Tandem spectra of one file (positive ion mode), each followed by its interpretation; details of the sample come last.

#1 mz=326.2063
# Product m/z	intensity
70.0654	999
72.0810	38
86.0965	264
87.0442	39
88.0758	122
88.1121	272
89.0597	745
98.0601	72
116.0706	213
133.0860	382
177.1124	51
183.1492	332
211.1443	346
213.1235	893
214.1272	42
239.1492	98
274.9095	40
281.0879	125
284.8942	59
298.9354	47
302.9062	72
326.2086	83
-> Ion C16H28N3O4+, likely [M+H]+ of C16H27N3O4; structure open. Confidence 0.99. Eluted at 49 s.
Assigned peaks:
  70.0654: C4H8N+
  86.0965: C5H12N+
  88.0758: C4H10NO+
  88.1121: C5H14N+
  98.0601: C5H8NO+
  116.0706: C5H10NO2+
  183.1492: C10H19N2O+
  211.1443: C11H19N2O2+
  213.1235: C10H17N2O3+
  326.2086: precursor
Candidates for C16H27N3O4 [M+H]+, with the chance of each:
  Ile-Pro-Pro, CCC(C)C(N)C(=O)N1CCCC1C(=O)N1CCCC1C(=O)O (0.22)
  Leu-Pro-Pro, CC(C)CC(N)C(=O)N1CCCC1C(=O)N1CCCC1C(=O)O (0.14)
  something else (0.64)

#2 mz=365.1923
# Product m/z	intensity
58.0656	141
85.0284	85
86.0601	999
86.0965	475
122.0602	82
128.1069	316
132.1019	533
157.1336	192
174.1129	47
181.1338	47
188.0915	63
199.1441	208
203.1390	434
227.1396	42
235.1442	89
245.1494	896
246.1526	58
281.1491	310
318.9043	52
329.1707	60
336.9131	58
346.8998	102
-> Ion C15H29N2O8+, likely [M+H]+ of C15H28N2O8; structure open. Confidence 0.95. Eluted at 60 s.
Assigned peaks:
  58.0656: C3H8N+
  85.0284: C4H5O2+
  86.0601: C4H8NO+
  86.0965: C5H12N+
  122.0602: C7H8NO+
  128.1069: C7H14NO+
  132.1019: C6H14NO2+
  157.1336: C8H17N2O+
  174.1129: C8H16NO3+
  181.1338: C10H17N2O+
  188.0915: C8H14NO4+
  199.1441: C10H19N2O2+
  203.1390: C9H19N2O3+
  227.1396: C11H19N2O3+
  235.1442: C13H19N2O2+
  245.1494: C11H21N2O4+
  281.1491: C14H21N2O4+
  329.1707: C15H25N2O6+

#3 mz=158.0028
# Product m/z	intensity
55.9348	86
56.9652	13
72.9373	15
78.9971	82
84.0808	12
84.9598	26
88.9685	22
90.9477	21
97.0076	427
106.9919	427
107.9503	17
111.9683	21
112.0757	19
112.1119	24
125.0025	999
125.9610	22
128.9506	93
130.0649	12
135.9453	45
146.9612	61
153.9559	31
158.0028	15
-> No annotation. Eluted at 66 s.

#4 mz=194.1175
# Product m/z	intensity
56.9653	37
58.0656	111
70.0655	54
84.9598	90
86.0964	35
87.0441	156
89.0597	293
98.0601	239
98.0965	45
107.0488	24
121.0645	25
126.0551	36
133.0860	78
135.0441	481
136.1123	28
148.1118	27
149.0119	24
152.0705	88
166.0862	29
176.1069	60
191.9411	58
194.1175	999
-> The ion is C11H16NO2+. Confidence 0.99. Eluted at 56 s.
Assigned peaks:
  58.0656: C3H8N+
  70.0655: C4H8N+
  86.0964: C5H12N+
  87.0441: C4H7O2+
  98.0601: C5H8NO+
  98.0965: C6H12N+
  107.0488: C7H7O+
  121.0645: C8H9O+
  126.0551: C6H8NO2+
  135.0441: C8H7O2+
  136.1123: C9H14N+
  148.1118: C10H14N+
  152.0705: C8H10NO2+
  166.0862: C9H12NO2+
  176.1069: C11H14NO+
  194.1175: precursor

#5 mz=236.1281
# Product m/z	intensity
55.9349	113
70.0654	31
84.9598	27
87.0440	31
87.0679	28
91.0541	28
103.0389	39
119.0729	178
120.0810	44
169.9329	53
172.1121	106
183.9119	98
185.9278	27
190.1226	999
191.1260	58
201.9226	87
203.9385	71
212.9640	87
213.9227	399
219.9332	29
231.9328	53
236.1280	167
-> Ion C13H18NO3+, likely [M+H]+ of C13H17NO3; structure open. Likely class: Carboxylic acids and derivatives. Confidence 0.99. Eluted at 52 s.
Assigned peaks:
  119.0729: C8H9N+•
  120.0810: C8H10N+
  172.1121: C12H14N+
  190.1226: C12H16NO+
  236.1280: precursor
Candidates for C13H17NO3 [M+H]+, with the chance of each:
  CC(=O)C(C)NC(Cc1ccccc1)C(=O)O (in silico) (0.11)
  something else (0.89)

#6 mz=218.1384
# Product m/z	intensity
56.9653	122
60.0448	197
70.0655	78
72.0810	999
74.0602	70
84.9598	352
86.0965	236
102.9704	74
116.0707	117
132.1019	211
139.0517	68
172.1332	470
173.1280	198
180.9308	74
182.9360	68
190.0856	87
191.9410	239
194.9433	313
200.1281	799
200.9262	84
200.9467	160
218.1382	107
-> The ion is C10H20NO4+. Confidence 1.00. Eluted at 50 s.
Assigned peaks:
  60.0448: C2H6NO+
  70.0655: C4H8N+
  72.0810: C4H10N+
  74.0602: C3H8NO+
  86.0965: C5H12N+
  116.0707: C5H10NO2+
  132.1019: C6H14NO2+
  172.1332: C9H18NO2+
  200.1281: C10H18NO3+
  218.1382: precursor

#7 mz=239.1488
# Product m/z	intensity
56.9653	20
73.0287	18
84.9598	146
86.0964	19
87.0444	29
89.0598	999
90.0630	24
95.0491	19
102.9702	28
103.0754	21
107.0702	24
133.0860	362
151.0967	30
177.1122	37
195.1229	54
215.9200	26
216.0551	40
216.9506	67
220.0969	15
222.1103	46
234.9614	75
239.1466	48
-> The ion is C10H23O6+. May be an in-source fragment. Confidence 1.00. Eluted at 61 s.
Assigned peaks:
  89.0598: C4H9O2+
  195.1229: C8H19O5+
  239.1466: precursor

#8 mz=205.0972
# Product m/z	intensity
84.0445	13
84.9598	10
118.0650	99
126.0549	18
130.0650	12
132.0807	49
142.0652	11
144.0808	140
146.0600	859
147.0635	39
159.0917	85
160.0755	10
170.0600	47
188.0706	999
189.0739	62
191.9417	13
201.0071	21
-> [M+H]+ of Tryptophan (C11H12N2O2); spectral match. NC(Cc1c[nH]c2ccccc12)C(=O)O Could also be O=C(O)CNCc1c[nH]c2ccccc12. (Organoheterocyclic compounds > Indoles and derivatives). Eluted at 48 s.
Assigned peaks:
  118.0650: C8H8N+
  130.0650: C9H8N+
  132.0807: C9H10N+
  142.0652: C10H8N+
  144.0808: C10H10N+
  146.0600: C9H8NO+
  159.0917: C10H11N2+
  160.0755: C10H10NO+
  170.0600: C11H8NO+
  188.0706: C11H10NO2+

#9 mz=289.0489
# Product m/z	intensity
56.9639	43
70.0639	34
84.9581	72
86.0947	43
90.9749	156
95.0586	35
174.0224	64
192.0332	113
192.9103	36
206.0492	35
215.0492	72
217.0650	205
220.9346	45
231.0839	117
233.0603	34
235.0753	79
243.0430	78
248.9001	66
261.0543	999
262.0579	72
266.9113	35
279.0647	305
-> Not annotated. Eluted at 58 s.

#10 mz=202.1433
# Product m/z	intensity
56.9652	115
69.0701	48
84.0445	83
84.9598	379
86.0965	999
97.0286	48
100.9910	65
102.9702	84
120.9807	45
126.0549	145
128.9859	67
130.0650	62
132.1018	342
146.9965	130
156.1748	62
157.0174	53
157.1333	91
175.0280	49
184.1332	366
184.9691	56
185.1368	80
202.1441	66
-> Ion C10H20NO3+, likely [M+H]+ of C10H19NO3; structure open. Confidence 0.98. Eluted at 54 s.
Assigned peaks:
  69.0701: C5H9+
  84.0445: C4H6NO+
  86.0965: C5H12N+
  97.0286: C5H5O2+
  132.1018: C6H14NO2+
  184.1332: C10H18NO2+
  202.1441: precursor

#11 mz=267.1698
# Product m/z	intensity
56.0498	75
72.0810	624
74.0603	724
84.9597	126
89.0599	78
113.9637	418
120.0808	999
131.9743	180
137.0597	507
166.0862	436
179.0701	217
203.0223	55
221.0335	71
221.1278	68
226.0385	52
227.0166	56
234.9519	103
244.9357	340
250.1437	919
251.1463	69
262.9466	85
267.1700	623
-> Ion C14H23N2O3+, likely [M+H]+ of C14H22N2O3; structure open. Likely class: Phenols. Confidence 0.96. Eluted at 62 s.
Assigned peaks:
  56.0498: C3H6N+
  72.0810: C4H10N+
  74.0603: C3H8NO+
  120.0808: C8H10N+
  137.0597: C8H9O2+
  166.0862: C9H12NO2+
  179.0701: C10H11O3+
  221.1278: C12H17N2O2+
  250.1437: C14H20NO3+
  267.1700: precursor
Candidates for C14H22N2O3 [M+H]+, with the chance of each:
  COc1cc(CCC(=O)NCCCCN)ccc1O (0.51)
  COc1ccc(CCC(=O)NCCCCN)cc1O (in silico) (0.04)
  something else (0.45)

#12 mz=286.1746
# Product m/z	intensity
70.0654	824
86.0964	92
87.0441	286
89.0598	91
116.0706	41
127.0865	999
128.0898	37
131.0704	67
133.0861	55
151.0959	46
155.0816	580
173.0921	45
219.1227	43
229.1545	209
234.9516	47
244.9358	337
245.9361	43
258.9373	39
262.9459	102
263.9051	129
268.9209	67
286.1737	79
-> Ion C13H24N3O4+, likely [M+H]+ of C13H23N3O4; structure open. Likely class: Polypeptides. Confidence 0.95. Eluted at 60 s.
Assigned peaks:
  70.0654: C4H8N+
  86.0964: C5H12N+
  87.0441: C4H7O2+
  89.0598: C4H9O2+
  116.0706: C5H10NO2+
  127.0865: C6H11N2O+
  131.0704: C6H11O3+
  151.0959: C6H15O4+
  155.0816: C7H11N2O2+
  173.0921: C7H13N2O3+
  229.1545: C11H21N2O3+
  286.1737: precursor

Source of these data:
Organism or sample type: Homo sapiens
MS platform: Q Exactive
Study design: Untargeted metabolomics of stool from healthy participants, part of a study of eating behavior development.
Extract: ethanol-water (9:1)
Material: stool
Method: C18 RP-UHPLC, Q Exactive, positive mode
Clinical group: healthy
Study: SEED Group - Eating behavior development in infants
